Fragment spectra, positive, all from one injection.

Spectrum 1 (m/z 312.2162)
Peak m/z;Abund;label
60.081;10;C3H10N+
67.054;12;C5H7+
85.028;100;C4H5O2+
86.031;15;
87.031;3;
91.050;2;
93.070;8;C7H9+
103.077;2;
105.069;4;
107.051;6;
109.100;3;
123.117;27;C9H15+
134.060;4;C8H8NO+
144.101;3;
151.108;6;
157.049;4;C7H9O4+
169.124;2;
179.048;3;
189.149;4;C10H21O3+
197.080;4;C10H13O4+
205.086;4;
205.155;7;
227.065;5;
253.143;9;C14H21O4+ (loss of C3H9N)
267.143;4;
312.215;31;precursor
Annotation: Fragments are those of a acylcarnitine. Mass fits CAR 10:2, C17H29NO4, as [M+H]+. Eluted at 5.4 min.

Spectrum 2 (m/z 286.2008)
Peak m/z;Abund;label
55.054;3;
60.081;14;C3H10N+
83.086;2;
85.029;100;C4H5O2+
86.032;3;
97.101;11;C7H13+
227.127;13;C12H19O4+ (loss of C3H9N)
286.201;11;precursor
Annotation: The ion is C15H28NO4+. Eluted at 5.6 min.

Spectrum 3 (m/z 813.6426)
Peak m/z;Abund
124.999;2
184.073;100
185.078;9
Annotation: Not annotated. Eluted at 4.4 min.

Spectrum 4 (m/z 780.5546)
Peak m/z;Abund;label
56.057;4;
71.087;5;
86.094;2;
121.099;6;
149.129;2;
166.058;2;
184.073;96;C5H15NO4P+
185.074;3;
185.104;2;
259.238;2;
271.244;4;
361.271;16;
362.280;4;C19H41NO3P+
386.269;2;
389.309;6;
390.311;3;
392.293;5;
393.297;4;
420.320;8;
472.176;2;
639.425;3;
639.571;7;C43H75O3+
640.560;5;
705.584;4;
721.485;7;
725.539;5;
737.552;2;
780.552;100;precursor
Annotation: Level 3: PC 36:5 | C44H78NO8P | [M+H]+. Only the total of carbons and double bonds is known. Eluted at 5.7 min.

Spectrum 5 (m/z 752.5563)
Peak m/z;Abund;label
44.050;10;C2H6N+
81.069;2;
83.048;3;
91.053;2;
95.083;2;
107.087;4;
109.100;3;
119.086;5;C9H11+
129.071;3;
184.071;4;
199.145;4;
203.177;8;
225.162;2;
269.228;2;
307.298;4;
359.258;2;
361.273;100;C23H37O3+
362.278;10;
363.284;3;
364.260;4;
389.308;2;
391.278;3;
392.291;57;C20H43NO4P+
393.290;4;
484.283;5;C25H43NO6P+
611.536;30;C41H71O3+
612.542;3;
752.559;25;precursor
Annotation: Lipid PE O-38:5 (C43H78NO7P, [M+H]+); chains and positions are not fixed. Eluted at 5.8 min.

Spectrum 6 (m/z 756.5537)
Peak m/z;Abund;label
184.073;100;C5H15NO4P+
337.274;2;
420.329;3;
756.554;42;precursor
Annotation: Fragments are those of a phosphatidylcholine. Mass fits PC 34:3, C42H78NO8P, as [M+H]+. Sum composition; the individual chains are not resolved. Eluted at 5.6 min.

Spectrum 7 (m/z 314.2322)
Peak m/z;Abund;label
60.081;18;C3H10N+
69.070;5;C5H9+
83.086;3;
85.028;100;C4H5O2+
135.117;5;C10H15+
153.126;6;C10H17O+
255.160;7;
314.232;16;precursor
Annotation: The ion is C17H32NO4+. Likely class: Fatty Acyls. Eluted at 4.7 min.

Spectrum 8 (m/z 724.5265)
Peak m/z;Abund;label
69.034;3;
97.064;4;
109.100;3;
114.065;3;
121.102;3;
131.088;6;
161.131;5;
184.072;6;
203.177;5;
261.253;3;
268.209;4;
269.227;11;C20H29+
337.272;10;C21H37O3+
361.274;100;C23H37O3+
362.278;13;
364.262;55;
367.265;3;
386.234;3;
387.248;4;
388.260;3;
484.289;5;
485.289;4;
542.497;4;
583.504;18;
584.512;11;
665.470;5;
666.485;19;C38H69NO6P+ (loss of C3H6O)
724.536;25;
Annotation: The ion is C41H75NO7P+. Likely class: Glycerophospholipids. Eluted at 6.6 min.

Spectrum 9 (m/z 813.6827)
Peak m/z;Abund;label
184.073;100;C5H15NO4P+
185.077;6;
813.681;34;precursor
Annotation: Likely formula C47H93N2O6P ([M+H]+, ion C47H94N2O6P+). Likely class: Sphingolipids. Eluted at 4.7 min.

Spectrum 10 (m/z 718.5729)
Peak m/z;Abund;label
184.073;100;C5H15NO4P+
185.078;7;
718.573;59;precursor
Annotation: Lipid: PC O-32:1 (C40H80NO7P, [M+H]+). Eluted at 4.3 min.

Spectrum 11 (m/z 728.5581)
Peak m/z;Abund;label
44.049;4;C2H6N+
184.073;100;C5H15NO4P+
337.273;31;C21H37O3+
339.291;8;
340.295;3;
390.279;5;C27H36NO+
392.291;9;C20H43NO4P+
587.537;13;C39H71O3+
711.567;3;
728.562;8;precursor
Annotation: The ion is C41H79NO7P+. Likely class: Glycerophospholipids. Eluted at 6.3 min.

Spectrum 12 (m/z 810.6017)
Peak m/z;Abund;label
184.073;100;C5H15NO4P+
185.078;5;
810.603;44;precursor
Annotation: Likely formula C46H84NO8P ([M+H]+, ion C46H85NO8P+). Likely class: Glycerophospholipids. Eluted at 6.6 min.

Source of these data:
Sample origin: Homo sapiens
MS platform: 6545 Q-TOF LC/MS
Dose: 10 uL injection
Dataset: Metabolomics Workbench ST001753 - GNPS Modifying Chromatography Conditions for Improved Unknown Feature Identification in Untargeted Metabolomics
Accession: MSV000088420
